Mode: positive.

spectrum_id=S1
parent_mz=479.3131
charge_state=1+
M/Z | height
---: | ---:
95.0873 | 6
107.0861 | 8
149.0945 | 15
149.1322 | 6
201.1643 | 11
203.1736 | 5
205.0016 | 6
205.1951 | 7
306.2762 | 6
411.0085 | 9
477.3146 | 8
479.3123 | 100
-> Ion formula C29H44NaO4+; adduct and structure open. Another ion of the same compound would help confirm this. Retention time: 398 s.
Peaks:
- 107.0861 = C8H11+
- 149.0945 = C8H14NaO+
- 149.1322 = C11H17+
- 201.1643 = C15H21+
- 205.1951 = C15H25+
- 479.3123 = C29H44NaO4+ precursor

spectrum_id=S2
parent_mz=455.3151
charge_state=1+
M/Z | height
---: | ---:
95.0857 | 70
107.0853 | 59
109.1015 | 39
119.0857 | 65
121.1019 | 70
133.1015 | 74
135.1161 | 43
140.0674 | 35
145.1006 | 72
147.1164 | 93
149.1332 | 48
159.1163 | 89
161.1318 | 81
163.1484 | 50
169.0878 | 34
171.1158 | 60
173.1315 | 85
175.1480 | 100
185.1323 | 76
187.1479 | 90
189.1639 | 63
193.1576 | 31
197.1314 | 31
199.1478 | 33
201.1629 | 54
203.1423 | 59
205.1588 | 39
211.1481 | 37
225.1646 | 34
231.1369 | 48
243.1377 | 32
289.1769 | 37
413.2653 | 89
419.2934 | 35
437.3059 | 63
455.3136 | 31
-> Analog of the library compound (C=C(C)C1CCC2(C(=O)O)CCC3(C)C(CCC4C5(C)CCC(=O)C(C)(C)C5C(O)CC43C)C12); mass difference -16.0313, -CH4. (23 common, 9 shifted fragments) So [M+H]+ of C29H42O4. The link is tentative. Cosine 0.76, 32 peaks. Retention time: 358 s.
Peaks:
- 95.0857 = C7H11+
- 107.0853 = C8H11+
- 109.1015 = C8H13+
- 119.0857 = C9H11+
- 121.1019 = C9H13+
- 133.1015 = C10H13+
- 135.1161 = C10H15+
- 145.1006 = C11H13+
- 147.1164 = C11H15+
- 149.1332 = C11H17+
- 159.1163 = C12H15+
- 161.1318 = C12H17+
- 163.1484 = C12H19+
- 171.1158 = C13H15+
- 173.1315 = C13H17+
- 175.1480 = C13H19+
- 185.1323 = C14H17+
- 187.1479 = C14H19+
- 189.1639 = C14H21+
- 197.1314 = C15H17+
- 199.1478 = C15H19+
- 201.1629 = C15H21+
- 203.1423 = C14H19O+
- 205.1588 = C14H21O+
- 419.2934 = C29H39O2+ loss of 2 H2O
- 437.3059 = C29H41O3+ loss of H2O
- 455.3136 = C29H43O4+ precursor

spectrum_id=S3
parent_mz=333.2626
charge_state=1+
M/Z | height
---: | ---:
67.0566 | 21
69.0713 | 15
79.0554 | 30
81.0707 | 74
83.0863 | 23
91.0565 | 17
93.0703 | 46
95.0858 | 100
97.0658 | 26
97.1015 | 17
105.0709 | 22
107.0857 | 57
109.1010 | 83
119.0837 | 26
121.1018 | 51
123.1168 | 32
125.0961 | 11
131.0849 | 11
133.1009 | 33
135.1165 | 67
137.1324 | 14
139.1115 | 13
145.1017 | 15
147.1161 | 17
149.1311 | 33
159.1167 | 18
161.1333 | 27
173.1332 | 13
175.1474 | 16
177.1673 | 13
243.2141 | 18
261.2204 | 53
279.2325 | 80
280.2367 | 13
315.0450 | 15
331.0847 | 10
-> Likely formula C18H36O5 ([M+H]+, ion C18H37O5+). Likely class: Fatty Acyls. Retention time: 301 s.
Ranked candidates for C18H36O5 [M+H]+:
- CCCCCC(O)C(O)CC(O)CCCCCCCCC(=O)O (in silico) (0.05)
- 9,10,13-trihydroxystearic acid, CCCCCC(O)CCC(O)C(O)CCCCCCCC(=O)O (0.04)
- 9,12,13-trihydroxyoctadecanoic acid, CCCCCC(O)C(O)CCC(O)CCCCCCCC(=O)O (in silico) (0.03)
- something else (0.88)
Peaks:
- 81.0707 = C6H9+
- 83.0863 = C6H11+
- 93.0703 = C7H9+
- 95.0858 = C7H11+
- 97.1015 = C7H13+
- 107.0857 = C8H11+
- 109.1010 = C8H13+
- 121.1018 = C9H13+
- 123.1168 = C9H15+
- 125.0961 = C8H13O+
- 131.0849 = C10H11+
- 133.1009 = C10H13+
- 135.1165 = C10H15+
- 137.1324 = C10H17+
- 139.1115 = C9H15O+
- 145.1017 = C11H13+
- 147.1161 = C11H15+
- 159.1167 = C12H15+
- 161.1333 = C12H17+
- 173.1332 = C13H17+
- 175.1474 = C13H19+
- 261.2204 = C18H29O+ loss of H8O4
- 279.2325 = C18H31O2+ loss of 3 H2O

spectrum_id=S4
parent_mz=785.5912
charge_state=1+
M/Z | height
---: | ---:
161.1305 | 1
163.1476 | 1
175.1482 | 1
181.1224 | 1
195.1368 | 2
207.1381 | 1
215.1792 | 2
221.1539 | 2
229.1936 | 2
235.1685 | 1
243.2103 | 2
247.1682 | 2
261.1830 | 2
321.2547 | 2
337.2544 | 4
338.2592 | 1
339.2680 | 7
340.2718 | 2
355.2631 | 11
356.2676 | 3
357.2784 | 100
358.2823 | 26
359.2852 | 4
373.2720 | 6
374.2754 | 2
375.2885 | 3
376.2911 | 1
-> Ion formula C48H81O8+; adduct and structure open. Retention time: 382 s.
Ranked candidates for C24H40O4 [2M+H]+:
- Deoxycholic acid, CC(CCC(=O)O)C1CCC2C3CCC4CC(O)CCC4(C)C3CC(O)C12C (0.30)
- ChenoDeoxyCholic acid, CC(CCC(=O)O)C1CCC2C3C(O)CC4CC(O)CCC4(C)C3CCC12C (0.13)
- Hyodeoxycholic acid, CC(CCC(=O)O)C1CCC2C3CC(O)C4CC(O)CCC4(C)C3CCC12C (0.05)
- CC(CCC(=O)O)C1CCC2C3CCC4CC(O)CCC4(C)C3C(O)CC12C (0.04)
- 1beta,3alpha-Dihydroxy-5beta-cholan-24-oic Acid, CC(CCC(=O)O)C1CCC2C3CCC4CC(O)CC(O)C4(C)C3CCC12C (0.03)
- something else (0.45)
Peaks:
- 339.2680 = C24H35O+
- 355.2631 = C24H35O2+
- 357.2784 = C24H37O2+

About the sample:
Species: Mus musculus
Instrument: maXis
Preparation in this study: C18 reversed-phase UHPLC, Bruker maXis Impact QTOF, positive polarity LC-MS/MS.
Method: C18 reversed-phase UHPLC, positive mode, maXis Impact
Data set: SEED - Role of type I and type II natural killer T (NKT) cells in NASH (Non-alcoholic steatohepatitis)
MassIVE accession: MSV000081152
